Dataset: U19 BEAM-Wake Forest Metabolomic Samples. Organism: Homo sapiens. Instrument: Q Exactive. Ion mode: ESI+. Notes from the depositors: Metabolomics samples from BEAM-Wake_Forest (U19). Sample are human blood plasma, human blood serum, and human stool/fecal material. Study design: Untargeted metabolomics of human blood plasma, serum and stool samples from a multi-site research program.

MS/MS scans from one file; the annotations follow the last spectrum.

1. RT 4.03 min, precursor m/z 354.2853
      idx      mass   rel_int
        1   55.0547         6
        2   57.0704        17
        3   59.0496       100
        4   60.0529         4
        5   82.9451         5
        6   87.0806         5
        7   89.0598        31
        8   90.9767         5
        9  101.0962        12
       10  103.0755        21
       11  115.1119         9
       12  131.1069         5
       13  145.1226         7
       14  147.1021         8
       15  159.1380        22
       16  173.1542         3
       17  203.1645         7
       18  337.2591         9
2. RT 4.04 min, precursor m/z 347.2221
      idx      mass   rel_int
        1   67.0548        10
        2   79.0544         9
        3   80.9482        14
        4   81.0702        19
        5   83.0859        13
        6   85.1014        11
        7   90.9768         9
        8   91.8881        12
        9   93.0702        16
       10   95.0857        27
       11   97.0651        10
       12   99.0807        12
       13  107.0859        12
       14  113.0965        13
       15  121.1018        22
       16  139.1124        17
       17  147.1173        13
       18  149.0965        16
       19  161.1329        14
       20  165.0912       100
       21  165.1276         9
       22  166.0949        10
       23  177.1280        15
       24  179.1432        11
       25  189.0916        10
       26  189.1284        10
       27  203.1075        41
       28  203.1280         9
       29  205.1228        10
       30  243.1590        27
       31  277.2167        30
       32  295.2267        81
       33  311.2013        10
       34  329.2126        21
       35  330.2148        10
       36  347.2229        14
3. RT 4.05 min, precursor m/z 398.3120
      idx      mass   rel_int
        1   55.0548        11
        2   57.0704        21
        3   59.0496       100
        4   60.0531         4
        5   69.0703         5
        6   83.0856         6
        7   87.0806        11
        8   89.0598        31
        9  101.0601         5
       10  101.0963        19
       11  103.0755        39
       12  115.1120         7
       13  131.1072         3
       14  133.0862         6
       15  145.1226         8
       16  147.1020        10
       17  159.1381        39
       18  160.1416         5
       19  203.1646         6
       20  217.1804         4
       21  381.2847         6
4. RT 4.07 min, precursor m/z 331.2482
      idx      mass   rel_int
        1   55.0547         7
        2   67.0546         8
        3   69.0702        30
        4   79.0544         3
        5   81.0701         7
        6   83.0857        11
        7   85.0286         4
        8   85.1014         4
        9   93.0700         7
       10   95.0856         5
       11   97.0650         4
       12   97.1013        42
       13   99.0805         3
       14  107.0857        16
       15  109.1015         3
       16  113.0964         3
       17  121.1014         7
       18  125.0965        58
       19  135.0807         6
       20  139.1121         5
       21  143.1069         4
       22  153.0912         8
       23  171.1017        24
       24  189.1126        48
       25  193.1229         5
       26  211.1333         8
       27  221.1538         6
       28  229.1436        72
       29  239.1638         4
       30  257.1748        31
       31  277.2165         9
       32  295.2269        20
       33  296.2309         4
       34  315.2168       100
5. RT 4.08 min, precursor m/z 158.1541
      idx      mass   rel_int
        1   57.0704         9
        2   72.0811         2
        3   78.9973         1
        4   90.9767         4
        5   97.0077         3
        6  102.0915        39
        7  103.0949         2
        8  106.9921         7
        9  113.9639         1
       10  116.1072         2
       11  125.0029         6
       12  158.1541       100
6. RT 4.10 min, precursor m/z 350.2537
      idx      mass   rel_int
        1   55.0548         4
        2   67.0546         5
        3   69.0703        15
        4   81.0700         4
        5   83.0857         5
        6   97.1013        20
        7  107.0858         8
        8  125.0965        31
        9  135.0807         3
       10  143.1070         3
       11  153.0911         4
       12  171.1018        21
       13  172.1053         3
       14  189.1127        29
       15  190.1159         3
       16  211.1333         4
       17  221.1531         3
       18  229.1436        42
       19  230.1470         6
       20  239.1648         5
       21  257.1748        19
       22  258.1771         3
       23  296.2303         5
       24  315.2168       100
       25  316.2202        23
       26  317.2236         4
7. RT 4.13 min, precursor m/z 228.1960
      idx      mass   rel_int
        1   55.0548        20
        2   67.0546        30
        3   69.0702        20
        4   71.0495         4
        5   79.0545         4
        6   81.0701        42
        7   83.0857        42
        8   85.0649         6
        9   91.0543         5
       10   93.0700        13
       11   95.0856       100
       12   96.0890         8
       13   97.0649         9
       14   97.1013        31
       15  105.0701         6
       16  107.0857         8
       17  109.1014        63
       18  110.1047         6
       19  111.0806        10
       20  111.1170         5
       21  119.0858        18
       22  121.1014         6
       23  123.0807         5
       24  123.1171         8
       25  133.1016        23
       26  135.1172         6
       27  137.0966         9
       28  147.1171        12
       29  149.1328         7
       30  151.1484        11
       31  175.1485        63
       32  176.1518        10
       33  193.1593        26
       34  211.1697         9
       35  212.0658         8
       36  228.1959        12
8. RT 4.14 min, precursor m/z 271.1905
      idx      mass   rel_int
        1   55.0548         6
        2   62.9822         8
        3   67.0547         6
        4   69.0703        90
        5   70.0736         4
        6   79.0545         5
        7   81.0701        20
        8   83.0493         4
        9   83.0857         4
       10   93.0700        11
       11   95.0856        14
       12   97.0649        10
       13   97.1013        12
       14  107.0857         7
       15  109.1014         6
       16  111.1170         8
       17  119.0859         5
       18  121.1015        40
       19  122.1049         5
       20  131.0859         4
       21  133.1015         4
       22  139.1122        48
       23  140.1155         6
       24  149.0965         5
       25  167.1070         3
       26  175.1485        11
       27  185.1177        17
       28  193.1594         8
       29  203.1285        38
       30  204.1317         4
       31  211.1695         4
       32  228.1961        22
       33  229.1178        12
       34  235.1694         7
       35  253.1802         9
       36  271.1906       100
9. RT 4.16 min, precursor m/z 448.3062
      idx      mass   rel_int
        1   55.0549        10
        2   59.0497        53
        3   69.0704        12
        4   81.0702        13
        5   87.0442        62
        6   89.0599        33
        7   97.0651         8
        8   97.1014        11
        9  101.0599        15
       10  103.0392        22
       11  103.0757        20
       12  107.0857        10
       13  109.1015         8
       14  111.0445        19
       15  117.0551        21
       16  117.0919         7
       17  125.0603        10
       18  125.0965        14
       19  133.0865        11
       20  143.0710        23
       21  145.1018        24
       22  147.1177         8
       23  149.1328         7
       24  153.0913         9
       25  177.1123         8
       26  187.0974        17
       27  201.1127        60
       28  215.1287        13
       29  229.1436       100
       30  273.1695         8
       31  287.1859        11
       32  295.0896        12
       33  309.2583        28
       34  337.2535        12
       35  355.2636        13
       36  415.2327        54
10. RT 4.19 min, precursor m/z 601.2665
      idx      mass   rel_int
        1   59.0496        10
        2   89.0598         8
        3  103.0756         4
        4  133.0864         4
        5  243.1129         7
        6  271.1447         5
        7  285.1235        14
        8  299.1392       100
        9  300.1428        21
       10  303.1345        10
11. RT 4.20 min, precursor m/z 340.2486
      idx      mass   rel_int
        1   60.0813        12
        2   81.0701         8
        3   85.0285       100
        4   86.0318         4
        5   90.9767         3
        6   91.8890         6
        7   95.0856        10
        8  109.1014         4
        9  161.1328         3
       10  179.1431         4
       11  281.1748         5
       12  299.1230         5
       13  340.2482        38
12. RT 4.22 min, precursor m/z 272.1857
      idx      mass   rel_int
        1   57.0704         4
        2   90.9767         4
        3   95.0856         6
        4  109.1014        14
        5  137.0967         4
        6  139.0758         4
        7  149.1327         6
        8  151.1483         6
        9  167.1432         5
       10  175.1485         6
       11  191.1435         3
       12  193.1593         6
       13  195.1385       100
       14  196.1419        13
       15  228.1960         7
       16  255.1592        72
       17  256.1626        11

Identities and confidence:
1 (354.2853): Likely formula C17H36O6 ([M+NH4]+, ion C17H40NO6+). Likely class: Organooxygen compounds.
Annotated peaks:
- m/z 55.0547 C4H7+
- m/z 57.0704 C4H9+
- m/z 59.0496 C3H7O+
- m/z 87.0806 C5H11O+
- m/z 89.0598 C4H9O2+
- m/z 101.0962 C6H13O+
- m/z 103.0755 C5H11O2+
- m/z 115.1119 C7H15O+
- m/z 131.1069 C7H15O2+
- m/z 145.1226 C8H17O2+
- m/z 147.1021 C7H15O3+
- m/z 159.1380 C9H19O2+
- m/z 337.2591 C17H37O6+
2 (347.2221): Ion formula C21H31O4+; adduct and structure open.
Annotated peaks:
- m/z 67.0548 C5H7+
- m/z 79.0544 C6H7+
- m/z 81.0702 C6H9+
- m/z 83.0859 C6H11+
- m/z 85.1014 C6H13+
- m/z 93.0702 C7H9+
- m/z 95.0857 C7H11+
- m/z 97.0651 C6H9O+
- m/z 99.0807 C6H11O+
- m/z 107.0859 C8H11+
- m/z 113.0965 C7H13O+
- m/z 121.1018 C9H13+
- m/z 139.1124 C9H15O+
- m/z 147.1173 C11H15+
- m/z 149.0965 C10H13O+
- m/z 161.1329 C12H17+
- m/z 165.0912 C10H13O2+
- m/z 165.1276 C11H17O+
- m/z 177.1280 C12H17O+
- m/z 179.1432 C12H19O+
- m/z 189.0916 C12H13O2+
- m/z 189.1284 C13H17O+
- m/z 203.1075 C13H15O2+
- m/z 203.1280 C10H19O4+
- m/z 205.1228 C13H17O2+
- m/z 243.1590 C13H23O4+
- m/z 277.2167 C18H29O2+
- m/z 311.2013 C21H27O2+
- m/z 329.2126 C21H29O3+
- m/z 347.2229 C21H31O4+ precursor
3 (398.3120): Likely formula C19H40O7 ([M+NH4]+, ion C19H44NO7+). Likely class: Organooxygen compounds.
Annotated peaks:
- m/z 55.0548 C4H7+
- m/z 57.0704 C4H9+
- m/z 59.0496 C3H7O+
- m/z 69.0703 C5H9+
- m/z 83.0856 C6H11+
- m/z 87.0806 C5H11O+
- m/z 89.0598 C4H9O2+
- m/z 101.0601 C5H9O2+
- m/z 101.0963 C6H13O+
- m/z 103.0755 C5H11O2+
- m/z 115.1120 C7H15O+
- m/z 133.0862 C6H13O3+
- m/z 145.1226 C8H17O2+
- m/z 147.1020 C7H15O3+
- m/z 159.1381 C9H19O2+
- m/z 203.1646 C11H23O3+
- m/z 217.1804 C12H25O3+
- m/z 381.2847 C19H41O7+
Ranked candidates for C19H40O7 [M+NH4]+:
- 0.11 CCCCOCCOCCOCCOCCOCCOCCOCCC
- 0.89 other
4 (331.2482): Likely formula C18H34O5 ([M+H]+, ion C18H35O5+).
Annotated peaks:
- m/z 55.0547 C4H7+
- m/z 67.0546 C5H7+
- m/z 69.0702 C5H9+
- m/z 81.0701 C6H9+
- m/z 83.0857 C6H11+
- m/z 93.0700 C7H9+
- m/z 95.0856 C7H11+
- m/z 97.1013 C7H13+
- m/z 107.0857 C8H11+
- m/z 121.1014 C9H13+
- m/z 125.0965 C8H13O+
- m/z 135.0807 C9H11O+
- m/z 139.1121 C9H15O+
- m/z 153.0912 C9H13O2+
- m/z 171.1017 C9H15O3+
- m/z 189.1126 C9H17O4+
- m/z 229.1436 C12H21O4+
- m/z 257.1748 C14H25O4+
- m/z 277.2165 C18H29O2+
- m/z 295.2269 C18H31O3+
- m/z 315.2168 C17H31O5+
5 (158.1541): Ion formula C9H20NO+; adduct and structure open.
Annotated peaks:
- m/z 57.0704 C4H9+
- m/z 72.0811 C4H10N+
- m/z 102.0915 C5H12NO+
- m/z 158.1541 C9H20NO+ precursor
6 (350.2537): Likely formula C17H32O6 ([M+NH4]+, ion C17H36NO6+). Likely class: Fatty Acyls.
Annotated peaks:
- m/z 67.0546 C5H7+
- m/z 69.0703 C5H9+
- m/z 83.0857 C6H11+
- m/z 97.1013 C7H13+
- m/z 107.0858 C8H11+
- m/z 125.0965 C8H13O+
- m/z 171.1018 C9H15O3+
- m/z 189.1127 C9H17O4+
- m/z 239.1648 C14H23O3+
- m/z 257.1748 C14H25O4+
- m/z 315.2168 C17H31O5+
7 (228.1960): Ion formula C13H26NO2+; adduct and structure open. Likely class: Fatty Acyls.
Annotated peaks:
- m/z 55.0548 C4H7+
- m/z 67.0546 C5H7+
- m/z 69.0702 C5H9+
- m/z 71.0495 C4H7O+
- m/z 79.0545 C6H7+
- m/z 81.0701 C6H9+
- m/z 83.0857 C6H11+
- m/z 85.0649 C5H9O+
- m/z 91.0543 C7H7+
- m/z 93.0700 C7H9+
- m/z 95.0856 C7H11+
- m/z 97.0649 C6H9O+
- m/z 97.1013 C7H13+
- m/z 105.0701 C8H9+
- m/z 107.0857 C8H11+
- m/z 109.1014 C8H13+
- m/z 111.0806 C7H11O+
- m/z 111.1170 C8H15+
- m/z 119.0858 C9H11+
- m/z 121.1014 C9H13+
- m/z 123.0807 C8H11O+
- m/z 123.1171 C9H15+
- m/z 133.1016 C10H13+
- m/z 135.1172 C10H15+
- m/z 147.1171 C11H15+
- m/z 149.1328 C11H17+
- m/z 151.1484 C11H19+
- m/z 175.1485 C13H19+
- m/z 193.1593 C13H21O+
- m/z 211.1697 C13H23O2+
- m/z 228.1959 C13H26NO2+ precursor
8 (271.1905): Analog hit: 10-Methoxy-10-oxodecanoic acid | COC(=O)CCCCCCCCC(=O)O | [M+H]+ | delta +54.0470 | +C4H6. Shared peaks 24, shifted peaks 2. Likely C15H26O4, observed as [M+H]+. The scaffold is a hypothesis.
Annotated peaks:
- m/z 55.0548 C4H7+
- m/z 67.0547 C5H7+
- m/z 69.0703 C5H9+
- m/z 79.0545 C6H7+
- m/z 81.0701 C6H9+
- m/z 83.0493 C5H7O+
- m/z 83.0857 C6H11+
- m/z 93.0700 C7H9+
- m/z 95.0856 C7H11+
- m/z 97.0649 C6H9O+
- m/z 97.1013 C7H13+
- m/z 107.0857 C8H11+
- m/z 109.1014 C8H13+
- m/z 111.1170 C8H15+
- m/z 119.0859 C9H11+
- m/z 121.1015 C9H13+
- m/z 131.0859 C10H11+
- m/z 133.1015 C10H13+
- m/z 139.1122 C9H15O+
- m/z 149.0965 C10H13O+
- m/z 167.1070 C10H15O2+
- m/z 175.1485 C13H19+
- m/z 185.1177 C10H17O3+
- m/z 193.1594 C13H21O+
- m/z 203.1285 C10H19O4+
- m/z 271.1906 C15H27O4+ precursor
9 (448.3062): Ion formula C26H42NO5+; adduct and structure open.
Annotated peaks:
- m/z 55.0549 C4H7+
- m/z 59.0497 C3H7O+
- m/z 69.0704 C5H9+
- m/z 81.0702 C6H9+
- m/z 87.0442 C4H7O2+
- m/z 97.0651 C6H9O+
- m/z 97.1014 C7H13+
- m/z 101.0599 C5H9O2+
- m/z 103.0392 C4H7O3+
- m/z 103.0757 C5H11O2+
- m/z 107.0857 C8H11+
- m/z 109.1015 C8H13+
- m/z 111.0445 C6H7O2+
- m/z 117.0551 C5H9O3+
- m/z 117.0919 C6H13O2+
- m/z 125.0603 C7H9O2+
- m/z 125.0965 C8H13O+
- m/z 143.0710 C7H11O3+
- m/z 145.1018 C11H13+
- m/z 147.1177 C11H15+
- m/z 149.1328 C11H17+
- m/z 153.0913 C9H13O2+
- m/z 187.0974 C9H15O4+
- m/z 201.1127 C10H17O4+
- m/z 215.1287 C11H19O4+
- m/z 229.1436 C12H21O4+
- m/z 273.1695 C14H25O5+
- m/z 287.1859 C15H27O5+
- m/z 309.2583 C23H33+
- m/z 337.2535 C24H33O+
- m/z 355.2636 C24H35O2+
10 (601.2665): Ion formula C33H37N4O7+; adduct and structure open. Likely class: Tetrapyrroles and derivatives.
Annotated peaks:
- m/z 59.0496 C3H7O+
- m/z 243.1129 C14H15N2O2+
- m/z 271.1447 C16H19N2O2+
- m/z 285.1235 C16H17N2O3+
- m/z 299.1392 C17H19N2O3+
- m/z 303.1345 C16H19N2O4+
11 (340.2486): acylcarnitine; CAR 12:2; C19H33NO4; [M+H]+. The chain is known only by its carbons and double bonds.
Annotated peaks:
- m/z 60.0813 C3H10N+
- m/z 81.0701 C6H9+
- m/z 85.0285 C4H5O2+
- m/z 95.0856 C7H11+
- m/z 109.1014 C8H13+
- m/z 281.1748 C16H25O4+
- m/z 340.2482 C19H34NO4+ precursor
12 (272.1857): Ion formula C14H26NO4+; adduct and structure open.
Annotated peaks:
- m/z 95.0856 C7H11+
- m/z 109.1014 C8H13+
- m/z 149.1327 C11H17+
- m/z 151.1483 C11H19+
- m/z 167.1432 C11H19O+
- m/z 175.1485 C13H19+
- m/z 193.1593 C13H21O+
- m/z 195.1385 C12H19O2+
- m/z 228.1960 C13H26NO2+
- m/z 255.1592 C14H23O4+
